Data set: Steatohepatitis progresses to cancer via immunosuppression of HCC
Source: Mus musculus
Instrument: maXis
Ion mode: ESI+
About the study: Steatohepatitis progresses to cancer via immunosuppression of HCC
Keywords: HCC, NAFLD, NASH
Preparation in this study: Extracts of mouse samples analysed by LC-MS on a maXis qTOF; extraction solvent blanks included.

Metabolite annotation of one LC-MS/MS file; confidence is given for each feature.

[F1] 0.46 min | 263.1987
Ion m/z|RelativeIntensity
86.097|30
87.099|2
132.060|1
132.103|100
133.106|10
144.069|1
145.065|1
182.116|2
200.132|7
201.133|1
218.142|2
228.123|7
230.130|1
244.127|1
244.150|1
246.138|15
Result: The ion is C12H27N2O4+. Class: Carboxylic acids and derivatives.
Assigned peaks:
- 86.097 C5H12N+ (C7H15NO4 lost)
- 132.103 C6H14NO2+ (C6H13NO2 lost)

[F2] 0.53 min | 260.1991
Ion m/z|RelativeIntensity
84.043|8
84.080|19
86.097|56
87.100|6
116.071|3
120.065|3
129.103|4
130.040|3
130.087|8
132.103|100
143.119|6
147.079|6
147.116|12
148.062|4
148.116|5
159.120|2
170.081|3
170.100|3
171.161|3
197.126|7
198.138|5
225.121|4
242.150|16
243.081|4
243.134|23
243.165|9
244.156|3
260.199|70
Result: C12H26N3O3+; most likely C12H25N3O3 as [M+H]+. No structure assigned.
Assigned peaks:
- 84.080 C5H10N+ (C7H16N2O3 lost)
- 86.097 C5H12N+ (C7H14N2O3 lost)
- 130.087 C6H12NO2+ (C6H14N2O lost)
- 132.103 C6H14NO2+ (C6H12N2O lost)
- 143.119 C7H15N2O+ (C5H11NO2 lost)
- 147.079 C5H11N2O3+ (C7H15N lost)
- 260.199 C12H26N3O3+ precursor

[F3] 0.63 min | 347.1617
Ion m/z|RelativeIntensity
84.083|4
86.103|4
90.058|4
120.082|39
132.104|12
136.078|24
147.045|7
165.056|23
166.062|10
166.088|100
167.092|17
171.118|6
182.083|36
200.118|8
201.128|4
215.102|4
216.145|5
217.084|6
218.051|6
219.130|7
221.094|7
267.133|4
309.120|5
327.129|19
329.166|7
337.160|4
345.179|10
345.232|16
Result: C18H23N2O5+; most likely C18H22N2O5 as [M+H]+. No structure assigned.
Assigned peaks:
- 84.083 C5H10N+
- 120.082 C8H10N+
- 132.104 C6H14NO2+
- 136.078 C8H10NO+
- 147.045 C9H7O2+
- 165.056 C9H9O3+ (C9H14N2O2 lost)
- 166.088 C9H12NO2+ (C9H11NO3 lost)
- 171.118 C13H15+ (C5H8N2O5 lost)
- 182.083 C9H12NO3+ (C9H11NO2 lost)
- 201.128 C14H17O+ (C4H6N2O4 lost)
- 217.084 C8H13N2O5+ (C10H10 lost)
- 221.094 C11H13N2O3+ (C7H10O2 lost)

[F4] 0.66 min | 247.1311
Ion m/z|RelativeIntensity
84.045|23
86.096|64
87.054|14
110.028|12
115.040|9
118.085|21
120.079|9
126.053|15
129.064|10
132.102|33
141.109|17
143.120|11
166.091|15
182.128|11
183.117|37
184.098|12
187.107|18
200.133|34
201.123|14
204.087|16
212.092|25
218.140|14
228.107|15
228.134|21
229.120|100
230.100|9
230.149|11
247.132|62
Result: The ion is C10H19N2O5+.
Assigned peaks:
- 84.045 C4H6NO+ (C6H13NO4 lost)
- 86.096 C5H12N+ (C5H7NO5 lost)
- 87.054 C3H7N2O+ (C7H12O4 lost)
- 115.040 C5H7O3+ (C5H12N2O2 lost)
- 132.102 C6H14NO2+ (C4H5NO3 lost)
- 143.120 C7H15N2O+ (C3H4O4 lost)
- 184.098 C9H14NO3+ (CH5NO2 lost)
- 187.107 C8H15N2O3+ (C2H4O2 lost)
- 201.123 C9H17N2O3+ (CH2O2 lost)
- 204.087 C8H14NO5+ (C2H5N lost)
- 212.092 C10H14NO4+ (H2O + NH3 lost)
- 229.120 C10H17N2O4+ (H2O lost)
- 247.132 C10H19N2O5+ precursor
Ranked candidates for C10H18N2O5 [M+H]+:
- Asp-Ile, CCC(C)C(NC(=O)C(N)CC(=O)O)C(=O)O (15%)
- aspartylleucine, CC(C)CC(NC(=O)C(N)CC(=O)O)C(=O)O (5%)
- beta-Asp-Ile, CCC(C)C(NC(=O)CC(N)C(=O)O)C(=O)O (4%)
- not listed (76%)

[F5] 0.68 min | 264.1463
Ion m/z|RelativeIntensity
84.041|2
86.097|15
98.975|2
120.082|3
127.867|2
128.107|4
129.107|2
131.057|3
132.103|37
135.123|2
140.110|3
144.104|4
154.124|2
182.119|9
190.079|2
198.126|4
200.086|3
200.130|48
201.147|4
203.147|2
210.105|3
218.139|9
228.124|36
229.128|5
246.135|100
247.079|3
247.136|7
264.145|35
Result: C11H22NO6+; most likely C11H21NO6 as [M+H]+. No structure assigned. Class: Carboxylic acids and derivatives.
Assigned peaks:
- 86.097 C5H12N+ (C6H10O6 lost)
- 132.103 C6H14NO2+ (C5H8O4 lost)
- 144.104 C7H14NO2+ (C4H8O4 lost)
- 182.119 C10H16NO2+ (CH6O4 lost)
- 200.130 C10H18NO3+ (CH2O2 + H2O lost)
- 218.139 C10H20NO4+ (CH2O2 lost)
- 228.124 C11H18NO4+ (2 H2O lost)
- 246.135 C11H20NO5+ (H2O lost)
- 264.145 C11H22NO6+ precursor
Ranked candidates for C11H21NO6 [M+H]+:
- CC(C)CC(NCC(=O)C(O)C(O)CO)C(=O)O (8%)
- CC(C)CC(NC1OC(CO)C(O)C1O)C(=O)O (in silico) (3%)
- CC(C)CC(NC(=O)CC(O)C(O)CO)C(=O)O (in silico) (3%)
- not listed (86%)

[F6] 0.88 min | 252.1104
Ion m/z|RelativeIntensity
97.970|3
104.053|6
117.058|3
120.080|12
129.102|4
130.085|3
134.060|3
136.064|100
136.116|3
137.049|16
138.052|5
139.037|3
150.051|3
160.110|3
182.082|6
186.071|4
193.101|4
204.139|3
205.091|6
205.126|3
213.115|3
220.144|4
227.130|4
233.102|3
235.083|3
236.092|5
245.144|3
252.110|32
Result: C10H14N5O3+; most likely C10H13N5O3 as [M+H]+. No structure assigned.
Ranked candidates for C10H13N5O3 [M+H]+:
- cordycepin, Nc1ncnc2c1ncn2C1OC(CO)CC1O (7%)
- Oxetanocin A, Nc1ncnc2c1ncn2C1OC(CO)C1CO (4%)
- Deoxyadenosine, Nc1ncnc2c1ncn2C1CC(O)C(CO)O1 (3%)
- not listed (86%)

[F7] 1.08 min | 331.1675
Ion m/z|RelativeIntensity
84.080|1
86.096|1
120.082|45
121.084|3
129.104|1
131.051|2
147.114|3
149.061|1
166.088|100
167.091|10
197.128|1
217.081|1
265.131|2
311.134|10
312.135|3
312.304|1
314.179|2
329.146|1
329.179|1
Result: The ion is C18H23N2O4+. Class: Carboxylic acids and derivatives.
Assigned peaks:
- 120.082 C8H10N+
- 166.088 C9H12NO2+ (C9H11NO2 lost)

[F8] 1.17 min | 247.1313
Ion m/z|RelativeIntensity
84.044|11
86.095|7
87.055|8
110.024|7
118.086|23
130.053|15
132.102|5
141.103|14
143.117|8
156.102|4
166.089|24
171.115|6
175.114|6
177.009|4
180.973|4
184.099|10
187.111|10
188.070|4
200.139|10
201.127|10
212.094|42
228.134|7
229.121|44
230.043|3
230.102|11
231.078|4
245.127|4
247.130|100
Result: C10H19N2O5+; most likely C10H18N2O5 as [M+H]+. No structure assigned.
Assigned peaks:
- 84.044 C4H6NO+ (C6H13NO4 lost)
- 87.055 C3H7N2O+ (C7H12O4 lost)
- 110.024 C5H4NO2+ (C5H15NO3 lost)
- 118.086 C5H12NO2+ (C5H7NO3 lost)
- 132.102 C6H14NO2+ (C4H5NO3 lost)
- 141.103 C7H13N2O+ (C3H6O4 lost)
- 143.117 C7H15N2O+ (C3H4O4 lost)
- 156.102 C8H14NO2+ (C2H5NO3 lost)
- 166.089 C9H12NO2+ (CH7NO3 lost)
- 171.115 C8H15N2O2+ (C2H4O3 lost)
- 184.099 C9H14NO3+ (CH5NO2 lost)
- 212.094 C10H14NO4+ (H2O + NH3 lost)
- 229.121 C10H17N2O4+ (H2O lost)
- 230.102 C10H16NO5+ (NH3 lost)
- 247.130 C10H19N2O5+ precursor
Ranked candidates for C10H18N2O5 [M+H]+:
- gamma-glutamylvaline, CC(C)C(NC(=O)CCC(N)C(=O)O)C(=O)O (15%)
- not listed (85%)

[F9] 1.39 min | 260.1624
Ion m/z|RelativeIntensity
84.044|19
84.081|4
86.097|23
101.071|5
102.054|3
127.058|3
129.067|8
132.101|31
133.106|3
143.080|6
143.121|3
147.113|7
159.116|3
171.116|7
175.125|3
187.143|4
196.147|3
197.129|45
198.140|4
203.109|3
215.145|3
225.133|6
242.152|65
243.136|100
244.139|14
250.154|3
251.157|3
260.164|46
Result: C11H22N3O4+; most likely C11H21N3O4 as [M+H]+. No structure assigned. Class: Carboxylic acids and derivatives.
Assigned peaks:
- 84.044 C4H6NO+ (C7H16N2O3 lost)
- 86.097 C5H12N+ (C6H10N2O4 lost)
- 101.071 C4H9N2O+ (C7H13NO3 lost)
- 129.067 C5H9N2O2+ (C6H13NO2 lost)
- 147.113 C6H15N2O2+ (C5H7NO2 lost)
- 171.116 C8H15N2O2+ (C3H7NO2 lost)
- 197.129 C10H17N2O2+ (CH5NO2 lost)
- 242.152 C11H20N3O3+ (H2O lost)
- 243.136 C11H19N2O4+ (NH3 lost)
- 260.164 C11H22N3O4+ precursor

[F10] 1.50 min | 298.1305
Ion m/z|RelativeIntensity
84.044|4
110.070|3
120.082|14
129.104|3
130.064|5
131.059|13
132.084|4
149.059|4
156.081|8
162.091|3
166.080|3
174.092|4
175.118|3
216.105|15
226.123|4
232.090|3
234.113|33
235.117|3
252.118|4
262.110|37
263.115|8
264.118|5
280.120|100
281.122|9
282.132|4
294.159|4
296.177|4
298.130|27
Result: C14H20NO6+; most likely C14H19NO6 as [M+H]+. No structure assigned.
Assigned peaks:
- 120.082 C8H10N+ (C6H10O6 lost)
- 130.064 C9H8N+ (C5H12O6 lost)
- 156.081 C11H10N+ (C3H10O6 lost)
- 216.105 C13H14NO2+ (CH6O4 lost)
- 234.113 C13H16NO3+ (CH2O2 + H2O lost)
- 262.110 C14H16NO4+ (2 H2O lost)
- 280.120 C14H18NO5+ (H2O lost)
- 298.130 C14H20NO6+ precursor
Ranked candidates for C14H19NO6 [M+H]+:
- O=C(O)C(Cc1ccccc1)NCC1(O)OCC(O)C1O (24%)
- O=C(O)C(Cc1ccccc1)NCC(=O)C(O)C(O)CO (19%)
- not listed (57%)

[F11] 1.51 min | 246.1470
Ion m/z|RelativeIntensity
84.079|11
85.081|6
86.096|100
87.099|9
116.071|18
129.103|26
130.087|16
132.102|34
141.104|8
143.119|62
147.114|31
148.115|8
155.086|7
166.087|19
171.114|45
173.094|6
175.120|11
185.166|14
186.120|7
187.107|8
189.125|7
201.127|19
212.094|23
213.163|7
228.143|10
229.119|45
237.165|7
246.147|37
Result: C10H20N3O4+; most likely C10H19N3O4 as [M+H]+. No structure assigned.
Assigned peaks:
- 86.096 C5H12N+ (C5H8N2O4 lost)
- 116.071 C5H10NO2+ (C5H10N2O2 lost)
- 129.103 C6H13N2O+ (C4H7NO3 lost)
- 130.087 C6H12NO2+ (C4H8N2O2 lost)
- 132.102 C6H14NO2+ (C4H6N2O2 lost)
- 141.104 C7H13N2O+ (C3H7NO3 lost)
- 143.119 C7H15N2O+ (C3H5NO3 lost)
- 147.114 C6H15N2O2+ (C4H5NO2 lost)
- 166.087 C9H12NO2+ (CH8N2O2 lost)
- 171.114 C8H15N2O2+ (C2H5NO2 lost)
- 173.094 C7H13N2O3+ (C3H7NO lost)
- 187.107 C8H15N2O3+ (C2H5NO lost)
- 189.125 C8H17N2O3+ (C2H3NO lost)
- 229.119 C10H17N2O4+ (NH3 lost)
- 246.147 C10H20N3O4+ precursor

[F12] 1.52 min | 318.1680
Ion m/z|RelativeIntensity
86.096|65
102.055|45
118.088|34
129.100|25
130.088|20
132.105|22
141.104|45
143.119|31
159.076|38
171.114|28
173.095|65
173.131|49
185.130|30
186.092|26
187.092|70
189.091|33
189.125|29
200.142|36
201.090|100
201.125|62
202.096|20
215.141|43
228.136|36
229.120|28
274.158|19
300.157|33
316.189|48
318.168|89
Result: C13H24N3O6+; most likely C13H23N3O6 as [M+H]+. No structure assigned.
Assigned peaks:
- 86.096 C5H12N+
- 102.055 C4H8NO2+
- 118.088 C5H12NO2+
- 130.088 C6H12NO2+ (C7H12N2O4 lost)
- 141.104 C7H13N2O+ (C6H11NO5 lost)
- 143.119 C7H15N2O+ (C6H9NO5 lost)
- 159.076 C6H11N2O3+ (C7H13NO3 lost)
- 171.114 C8H15N2O2+ (C5H9NO4 lost)
- 173.095 C7H13N2O3+ (C6H11NO3 lost)
- 173.131 C8H17N2O2+ (C5H7NO4 lost)
- 185.130 C9H17N2O2+ (C4H7NO4 lost)
- 186.092 C12H12NO+ (CH12N2O5 lost)
- 189.091 C12H13O2+ (CH11N3O4 lost)
- 189.125 C8H17N2O3+ (C5H7NO3 lost)
- 201.090 C8H13N2O4+ (C5H11NO2 lost)
- 201.125 C9H17N2O3+ (C4H7NO3 lost)
- 215.141 C10H19N2O3+ (C3H5NO3 lost)
- 228.136 C10H18N3O3+ (C3H6O3 lost)
- 229.120 C10H17N2O4+ (C3H7NO2 lost)
- 300.157 C13H22N3O5+ (H2O lost)
- 318.168 C13H24N3O6+ precursor

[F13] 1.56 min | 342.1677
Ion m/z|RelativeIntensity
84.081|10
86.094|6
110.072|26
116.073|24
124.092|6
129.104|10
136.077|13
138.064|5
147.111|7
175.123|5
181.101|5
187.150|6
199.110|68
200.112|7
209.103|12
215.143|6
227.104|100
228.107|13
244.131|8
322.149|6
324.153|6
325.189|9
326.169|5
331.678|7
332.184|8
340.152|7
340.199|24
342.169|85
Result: C15H24N3O6+; most likely C15H23N3O6 as [M+H]+. No structure assigned.
Assigned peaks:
- 84.081 C5H10N+
- 110.072 C5H8N3+
- 116.073 C5H10NO2+
- 129.104 C6H13N2O+
- 136.077 C8H10NO+
- 175.123 C11H15N2+ (C4H9NO6 lost)
- 181.101 C14H13+ (CH11N3O6 lost)
- 187.150 C14H19+ (CH5N3O6 lost)
- 199.110 C9H15N2O3+ (C6H9NO3 lost)
- 209.103 C8H17O6+ (C7H7N3 lost)
- 227.104 C10H15N2O4+ (C5H9NO2 lost)
- 244.131 C10H18N3O4+ (C5H6O2 lost)
- 342.169 C15H24N3O6+ precursor
Ranked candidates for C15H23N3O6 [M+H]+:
- Pro-Glu-Pro, O=C(O)CCC(NC(=O)C1CCCN1)C(=O)N1CCCC1C(=O)O (24%)
- not listed (76%)

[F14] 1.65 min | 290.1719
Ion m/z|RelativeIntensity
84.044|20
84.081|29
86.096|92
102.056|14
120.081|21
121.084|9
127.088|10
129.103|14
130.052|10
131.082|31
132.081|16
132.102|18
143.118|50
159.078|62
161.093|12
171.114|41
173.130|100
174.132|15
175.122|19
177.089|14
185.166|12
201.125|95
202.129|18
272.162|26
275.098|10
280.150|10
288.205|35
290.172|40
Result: C12H24N3O5+; most likely C12H23N3O5 as [M+H]+. No structure assigned.
Assigned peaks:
- 84.044 C4H6NO+
- 84.081 C5H10N+
- 86.096 C5H12N+
- 102.056 C4H8NO2+ (C8H16N2O3 lost)
- 120.081 C8H10N+ (C4H14N2O5 lost)
- 127.088 C6H11N2O+ (C6H13NO4 lost)
- 129.103 C6H13N2O+ (C6H11NO4 lost)
- 130.052 C5H8NO3+ (C7H16N2O2 lost)
- 131.082 C5H11N2O2+ (C7H13NO3 lost)
- 132.081 C9H10N+ (C3H14N2O5 lost)
- 132.102 C6H14NO2+ (C6H10N2O3 lost)
- 143.118 C7H15N2O+ (C5H9NO4 lost)
- 159.078 C6H11N2O3+ (C6H13NO2 lost)
- 161.093 C6H13N2O3+ (C6H11NO2 lost)
- 171.114 C8H15N2O2+ (C4H9NO3 lost)
- 173.130 C8H17N2O2+ (C4H7NO3 lost)
- 177.089 C6H13N2O4+ (C6H11NO lost)
- 185.166 C10H21N2O+ (C2H3NO4 lost)
- 201.125 C9H17N2O3+ (C3H7NO2 lost)
- 272.162 C12H22N3O4+ (H2O lost)
- 290.172 C12H24N3O5+ precursor

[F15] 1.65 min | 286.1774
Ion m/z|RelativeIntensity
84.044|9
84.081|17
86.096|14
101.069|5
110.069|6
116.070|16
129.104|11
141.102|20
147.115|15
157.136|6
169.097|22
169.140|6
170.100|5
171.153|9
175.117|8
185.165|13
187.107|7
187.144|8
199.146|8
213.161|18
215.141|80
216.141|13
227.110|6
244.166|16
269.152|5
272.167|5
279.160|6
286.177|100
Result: C13H24N3O4+; most likely C13H23N3O4 as [M+H]+. No structure assigned.
Assigned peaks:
- 84.044 C4H6NO+
- 84.081 C5H10N+
- 86.096 C5H12N+
- 116.070 C5H10NO2+ (C8H14N2O2 lost)
- 129.104 C6H13N2O+ (C7H11NO3 lost)
- 141.102 C7H13N2O+ (C6H11NO3 lost)
- 147.115 C6H15N2O2+ (C7H9NO2 lost)
- 157.136 C8H17N2O+ (C5H7NO3 lost)
- 169.097 C8H13N2O2+ (C5H11NO2 lost)
- 185.165 C10H21N2O+ (C3H3NO3 lost)
- 187.107 C8H15N2O3+ (C5H9NO lost)
- 187.144 C9H19N2O2+ (C4H5NO2 lost)
- 199.146 C10H19N2O2+ (C3H5NO2 lost)
- 213.161 C11H21N2O2+ (C2H3NO2 lost)
- 215.141 C10H19N2O3+ (C3H5NO lost)
- 244.166 C11H22N3O3+ (C2H2O lost)
- 269.152 C13H21N2O4+ (NH3 lost)
- 286.177 C13H24N3O4+ precursor
Ranked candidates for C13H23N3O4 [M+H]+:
- Ala-Pro-Val, CC(N)C(=O)N1CCCC1C(=O)NC(C(=O)O)C(C)C (24%)
- not listed (76%)

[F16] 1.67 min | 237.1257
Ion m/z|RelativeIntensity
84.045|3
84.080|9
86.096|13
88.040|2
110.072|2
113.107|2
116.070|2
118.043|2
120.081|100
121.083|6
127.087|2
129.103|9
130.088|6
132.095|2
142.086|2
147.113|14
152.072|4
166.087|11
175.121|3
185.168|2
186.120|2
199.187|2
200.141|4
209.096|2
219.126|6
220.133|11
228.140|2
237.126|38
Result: C12H17N2O3+; most likely C12H16N2O3 as [M+H]+. No structure assigned.
Assigned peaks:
- 84.080 C5H10N+ (C7H7NO3 lost)
- 86.096 C5H12N+ (C7H5NO3 lost)
- 120.081 C8H10N+ (C4H7NO3 lost)
- 129.103 C6H13N2O+ (C6H4O2 lost)
- 130.088 C6H12NO2+ (C6H5NO lost)
- 166.087 C9H12NO2+ (C3H5NO lost)
- 237.126 C12H17N2O3+ precursor

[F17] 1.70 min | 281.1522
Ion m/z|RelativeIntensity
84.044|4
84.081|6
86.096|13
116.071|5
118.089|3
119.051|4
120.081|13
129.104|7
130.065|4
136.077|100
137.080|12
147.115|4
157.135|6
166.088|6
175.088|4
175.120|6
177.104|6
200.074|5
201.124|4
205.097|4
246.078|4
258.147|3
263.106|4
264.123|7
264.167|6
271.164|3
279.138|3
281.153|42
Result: C14H20N2O4, [M+H]+: Tyrosyl-Valine or an isomer (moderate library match). CC(C)C(NC(=O)C(N)Cc1ccc(O)cc1)C(=O)O.
Assigned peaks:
- 84.044 C4H6NO+ (C10H15NO3 lost)
- 84.081 C5H10N+ (C9H11NO4 lost)
- 86.096 C5H12N+ (C9H9NO4 lost)
- 116.071 C5H10NO2+ (C9H11NO2 lost)
- 118.089 C5H12NO2+ (C9H9NO2 lost)
- 119.051 C8H7O+ (C6H14N2O3 lost)
- 120.081 C8H10N+ (C6H11NO4 lost)
- 129.104 C6H13N2O+ (C8H8O3 lost)
- 136.077 C8H10NO+ (C6H11NO3 lost)
- 147.115 C6H15N2O2+ (C8H6O2 lost)
- 201.124 C9H17N2O3+ (C5H4O lost)
- 264.123 C14H18NO4+ (NH3 lost)
- 281.153 C14H21N2O4+ precursor

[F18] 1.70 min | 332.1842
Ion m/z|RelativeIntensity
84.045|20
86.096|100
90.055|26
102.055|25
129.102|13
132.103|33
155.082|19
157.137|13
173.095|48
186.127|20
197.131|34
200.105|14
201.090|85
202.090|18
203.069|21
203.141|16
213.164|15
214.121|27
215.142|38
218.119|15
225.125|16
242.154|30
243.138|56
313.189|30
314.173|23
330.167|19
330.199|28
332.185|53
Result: C14H26N3O6+; most likely C14H25N3O6 as [M+H]+. No structure assigned.
Assigned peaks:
- 84.045 C4H6NO+
- 86.096 C5H12N+
- 90.055 C3H8NO2+
- 102.055 C4H8NO2+
- 129.102 C6H13N2O+
- 132.103 C6H14NO2+
- 155.082 C7H11N2O2+ (C7H15NO4 lost)
- 173.095 C7H13N2O3+ (C7H13NO3 lost)
- 197.131 C10H17N2O2+ (C4H9NO4 lost)
- 200.105 C8H14N3O3+ (C6H12O3 lost)
- 201.090 C8H13N2O4+ (C6H13NO2 lost)
- 203.069 C7H11N2O5+ (C7H15NO lost)
- 203.141 C9H19N2O3+ (C5H7NO3 lost)
- 214.121 C9H16N3O3+ (C5H10O3 lost)
- 215.142 C10H19N2O3+ (C4H7NO3 lost)
- 218.119 C13H16NO2+ (CH10N2O4 lost)
- 225.125 C11H17N2O3+ (C3H9NO3 lost)
- 243.138 C11H19N2O4+ (C3H7NO2 lost)
- 314.173 C14H24N3O5+ (H2O lost)
- 332.185 C14H26N3O6+ precursor

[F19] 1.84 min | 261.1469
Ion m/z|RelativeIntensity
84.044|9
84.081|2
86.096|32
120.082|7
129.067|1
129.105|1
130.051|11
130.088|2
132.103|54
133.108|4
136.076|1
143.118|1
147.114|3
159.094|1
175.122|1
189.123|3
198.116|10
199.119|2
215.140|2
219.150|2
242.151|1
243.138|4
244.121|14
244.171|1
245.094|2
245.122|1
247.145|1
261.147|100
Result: Tentative: gamma-Glutamylleucine (C11H20N2O5, [M+H]+), CC(C)CC(N=C(O)CCC(N)C(=O)O)C(=O)O, or a close isomer.
Assigned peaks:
- 84.044 C4H6NO+ (C7H15NO4 lost)
- 86.096 C5H12N+ (C6H9NO5 lost)
- 130.051 C5H8NO3+ (C6H13NO2 lost)
- 132.103 C6H14NO2+ (C5H7NO3 lost)
- 198.116 C10H16NO3+ (CH5NO2 lost)
- 243.138 C11H19N2O4+ (H2O lost)
- 244.121 C11H18NO5+ (NH3 lost)
- 261.147 C11H21N2O5+ precursor

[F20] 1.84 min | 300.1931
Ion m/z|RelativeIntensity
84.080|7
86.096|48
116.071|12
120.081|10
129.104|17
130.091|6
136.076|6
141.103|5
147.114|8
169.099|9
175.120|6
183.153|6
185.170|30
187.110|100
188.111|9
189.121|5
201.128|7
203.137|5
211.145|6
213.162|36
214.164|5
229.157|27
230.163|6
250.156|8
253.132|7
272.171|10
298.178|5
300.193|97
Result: C14H26N3O4+; most likely C14H25N3O4 as [M+H]+. No structure assigned.
Assigned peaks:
- 84.080 C5H10N+
- 86.096 C5H12N+
- 116.071 C5H10NO2+ (C9H16N2O2 lost)
- 120.081 C8H10N+ (C6H16N2O4 lost)
- 129.104 C6H13N2O+ (C8H13NO3 lost)
- 136.076 C8H10NO+ (C6H16N2O3 lost)
- 141.103 C7H13N2O+ (C7H13NO3 lost)
- 147.114 C6H15N2O2+ (C8H11NO2 lost)
- 169.099 C8H13N2O2+ (C6H13NO2 lost)
- 187.110 C8H15N2O3+ (C6H11NO lost)
- 211.145 C11H19N2O2+ (C3H7NO2 lost)
- 213.162 C11H21N2O2+ (C3H5NO2 lost)
- 229.157 C11H21N2O3+ (C3H5NO lost)
- 250.156 C13H20N3O2+ (CH6O2 lost)
- 300.193 C14H26N3O4+ precursor
Ranked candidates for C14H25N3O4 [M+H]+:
- Ile-Pro-Ala, CCC(C)C(N)C(=O)N1CCCC1C(=O)NC(C)C(=O)O (14%)
- Leu-Pro-Ala, CC(C)CC(N)C(=O)N1CCCC1C(=O)NC(C)C(=O)O (10%)
- not listed (76%)

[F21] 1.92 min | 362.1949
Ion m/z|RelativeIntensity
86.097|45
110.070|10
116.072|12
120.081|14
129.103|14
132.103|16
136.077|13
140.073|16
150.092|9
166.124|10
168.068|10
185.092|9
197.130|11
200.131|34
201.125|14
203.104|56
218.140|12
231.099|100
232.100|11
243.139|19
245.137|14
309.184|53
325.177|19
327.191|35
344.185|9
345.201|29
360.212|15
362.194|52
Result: C15H28N3O7+; most likely C15H27N3O7 as [M+H]+. No structure assigned.
Assigned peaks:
- 86.097 C5H12N+
- 116.072 C5H10NO2+
- 120.081 C8H10N+
- 129.103 C6H13N2O+
- 132.103 C6H14NO2+
- 136.077 C8H10NO+
- 140.073 C7H10NO2+
- 150.092 C9H12NO+
- 166.124 C10H16NO+ (C5H12N2O6 lost)
- 168.068 C8H10NO3+ (C7H18N2O4 lost)
- 185.092 C8H13N2O3+ (C7H15NO4 lost)
- 197.130 C10H17N2O2+ (C5H11NO5 lost)
- 201.125 C9H17N2O3+ (C6H11NO4 lost)
- 203.104 C8H15N2O4+ (C7H13NO3 lost)
- 218.140 C10H20NO4+ (C5H8N2O3 lost)
- 231.099 C9H15N2O5+ (C6H13NO2 lost)
- 344.185 C15H26N3O6+ (H2O lost)
- 362.194 C15H28N3O7+ precursor

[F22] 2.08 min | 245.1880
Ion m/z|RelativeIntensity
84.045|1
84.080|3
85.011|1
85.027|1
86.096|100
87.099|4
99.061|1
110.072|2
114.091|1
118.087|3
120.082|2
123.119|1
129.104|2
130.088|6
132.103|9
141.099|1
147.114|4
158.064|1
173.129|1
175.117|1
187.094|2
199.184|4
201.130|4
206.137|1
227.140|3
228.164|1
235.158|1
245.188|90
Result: Tentative: Leucylleucine (C12H24N2O3, [M+H]+), CC(C)CC(N)C(=O)NC(CC(C)C)C(=O)O, or a close isomer. Alternative with the same formula: H-Leu-Ile-OH (CCC(C)C(NC(=O)C(N)CC(C)C)C(=O)O).
Assigned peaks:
- 86.096 C5H12N+ (C7H13NO3 lost)
- 114.091 C6H12NO+ (C6H13NO2 lost)
- 120.082 C8H10N+ (C4H15NO3 lost)
- 132.103 C6H14NO2+ (C6H11NO lost)
- 147.114 C6H15N2O2+ (C6H10O lost)
- 199.184 C11H23N2O+ (CH2O2 lost)
- 245.188 C12H25N2O3+ precursor
